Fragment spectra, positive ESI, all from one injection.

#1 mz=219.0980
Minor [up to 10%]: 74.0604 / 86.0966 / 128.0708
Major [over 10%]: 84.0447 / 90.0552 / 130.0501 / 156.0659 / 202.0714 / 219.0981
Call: Level 2: Gamma-Glutamylalanine | C8H14N2O5 | [M+H]+ | CC(NC(=O)CCC(N)C(=O)O)C(=O)O. Observed at 103 s.
Peak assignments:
84.0447 C4H6NO+
90.0552 C3H8NO2+
128.0708 C6H10NO2+ (C2H5NO3 lost)
130.0501 C5H8NO3+ (C3H7NO2 lost)
156.0659 C7H10NO3+ (CH5NO2 lost)
202.0714 C8H12NO5+ (NH3 lost)
219.0981 C8H15N2O5+ (precursor)

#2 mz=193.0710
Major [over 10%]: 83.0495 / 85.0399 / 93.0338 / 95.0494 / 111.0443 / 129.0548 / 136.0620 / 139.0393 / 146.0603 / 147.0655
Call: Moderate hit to Quinic acid, C(=O)(O)C1(O)CC(O)C(O)C(O)C1; C7H12O6 as [M+H]+. The formula is firmer than the structure. Observed at 104 s.
Peak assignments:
83.0495 C5H7O+
93.0338 C6H5O+
95.0494 C6H7O+ (CH6O5 lost)
111.0443 C6H7O2+ (CH6O4 lost)
129.0548 C6H9O3+ (CH2O2 + H2O lost)
139.0393 C7H7O3+ (3 H2O lost)
147.0655 C6H11O4+ (CH2O2 lost)

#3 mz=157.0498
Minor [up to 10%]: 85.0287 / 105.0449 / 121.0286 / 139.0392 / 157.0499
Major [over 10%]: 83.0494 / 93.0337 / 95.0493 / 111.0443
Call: Ion formula C7H9O4+; adduct and structure open. Estimated probability 1.00. Observed at 104 s.
Peak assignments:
83.0494 C5H7O+ (C2H2O3 lost)
85.0287 C4H5O2+ (C3H4O2 lost)
93.0337 C6H5O+ (CH2O2 + H2O lost)
95.0493 C6H7O+ (CH2O3 lost)
111.0443 C6H7O2+ (CH2O2 lost)
121.0286 C7H5O2+ (2 H2O lost)
139.0392 C7H7O3+ (H2O lost)
157.0499 C7H9O4+ (precursor)

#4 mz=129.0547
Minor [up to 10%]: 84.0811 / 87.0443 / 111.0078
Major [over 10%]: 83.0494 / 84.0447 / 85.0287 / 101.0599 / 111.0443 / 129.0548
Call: Ion formula C6H9O3+; adduct and structure open. Estimated probability 1.00. Observed at 106 s.
Structure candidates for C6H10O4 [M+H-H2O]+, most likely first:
Isosorbide, OC1COC2C(O)COC12, p=0.04
Glucal, OCC1OC=CC(O)C1O, p=0.04
Dianhydrogalactitol, OC(C1CO1)C(O)C1CO1, p=0.04
2,6-dioxabicyclo[3.2.1]octane-4,8-diol, OC1COC2COC1C2O, p=0.04
something else, p=0.84
Peak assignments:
83.0494 C5H7O+ (CH2O2 lost)
85.0287 C4H5O2+ (C2H4O lost)
87.0443 C4H7O2+ (C2H2O lost)
101.0599 C5H9O2+ (CO lost)
111.0443 C6H7O2+ (H2O lost)
129.0548 C6H9O3+ (precursor)

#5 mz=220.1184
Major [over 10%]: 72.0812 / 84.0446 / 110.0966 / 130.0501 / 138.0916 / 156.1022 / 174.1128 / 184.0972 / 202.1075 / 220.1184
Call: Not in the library, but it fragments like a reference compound (CC(CO)NC(CCC(=O)O)C(=O)O) offset by +14.0157 = +CH2. Formula C9H17NO5, [M+H]+. The scaffold is a hypothesis. Observed at 106 s.
Peak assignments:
72.0812 C4H10N+
84.0446 C4H6NO+
110.0966 C7H12N+
130.0501 C5H8NO3+ (C4H10O2 lost)
138.0916 C8H12NO+ (CH6O4 lost)
156.1022 C8H14NO2+ (CH2O2 + H2O lost)
174.1128 C8H16NO3+ (CH2O2 lost)
184.0972 C9H14NO3+ (2 H2O lost)
202.1075 C9H16NO4+ (H2O lost)
220.1184 C9H18NO5+ (precursor)

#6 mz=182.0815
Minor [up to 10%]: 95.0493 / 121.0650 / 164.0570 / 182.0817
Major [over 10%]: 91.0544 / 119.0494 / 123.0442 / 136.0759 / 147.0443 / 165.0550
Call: Ion formula C9H12NO3+; adduct and structure open. Class: Carboxylic acids and derivatives. Estimated probability 1.00. Observed at 107 s.
Peak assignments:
91.0544 C7H7+ (C2H5NO3 lost)
95.0493 C6H7O+ (C3H5NO2 lost)
119.0494 C8H7O+ (CH5NO2 lost)
123.0442 C7H7O2+ (C2H5NO lost)
136.0759 C8H10NO+ (CH2O2 lost)
147.0443 C9H7O2+ (H2O + NH3 lost)
165.0550 C9H9O3+ (NH3 lost)
182.0817 C9H12NO3+ (precursor)

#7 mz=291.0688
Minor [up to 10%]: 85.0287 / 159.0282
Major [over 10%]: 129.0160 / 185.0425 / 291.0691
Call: C9H16NaO9+; most likely C9H16O9 as [M+Na]+. No structure assigned. Estimated probability 1.00. Observed at 112 s.
Structure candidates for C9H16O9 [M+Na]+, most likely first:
2-(beta-mannosyl)-glyceric acid, O=C(O)C(CO)OC1OC(CO)C(O)C(O)C1O, p=0.16
beta-mannosylglycerate, O=C(OC1OC(CO)C(O)C(O)C1O)C(O)CO, p=0.04
something else, p=0.80
Peak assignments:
85.0287 C4H5O2+
129.0160 C3H6NaO4+
159.0282 C6H7O5+
185.0425 C6H10NaO5+
291.0691 C9H16NaO9+ (precursor)

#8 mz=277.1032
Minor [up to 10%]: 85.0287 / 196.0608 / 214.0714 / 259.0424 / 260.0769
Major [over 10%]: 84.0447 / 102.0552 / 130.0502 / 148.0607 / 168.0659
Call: Level 2: .gamma.-Glutamyl-L-glutamic Acid | C10H16N2O7 | [M+H]+ | NC(CCC(=O)NC(CCC(=O)O)C(=O)O)C(=O)O. Observed at 112 s.
Peak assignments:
84.0447 C4H6NO+
85.0287 C4H5O2+
102.0552 C4H8NO2+ (piece *CCC(N)C(=O)O)
130.0502 C5H8NO3+ (piece *C(=O)CCC(N)C(=O)O)
148.0607 C5H10NO4+ (piece *NC(CCC(=O)O)C(=O)O)
168.0659 C8H10NO3+
196.0608 C9H10NO4+ (CH7NO3 lost)
214.0714 C9H12NO5+ (CH5NO2 lost)
260.0769 C10H14NO7+ (NH3 lost)

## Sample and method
Study organism: Solanum lycopersicum
Mass spectrometer: Q Exactive
Study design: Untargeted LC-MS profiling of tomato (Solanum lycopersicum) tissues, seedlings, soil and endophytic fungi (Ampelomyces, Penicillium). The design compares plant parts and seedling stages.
Preparation in this study: Extraction with methanol-water (1:1), amitriptyline internal standard, Scherzo column, Q Exactive, positive electrospray ionization.
Sample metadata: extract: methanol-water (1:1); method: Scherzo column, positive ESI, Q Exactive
Title: Tomato Endophyte Positive Mode
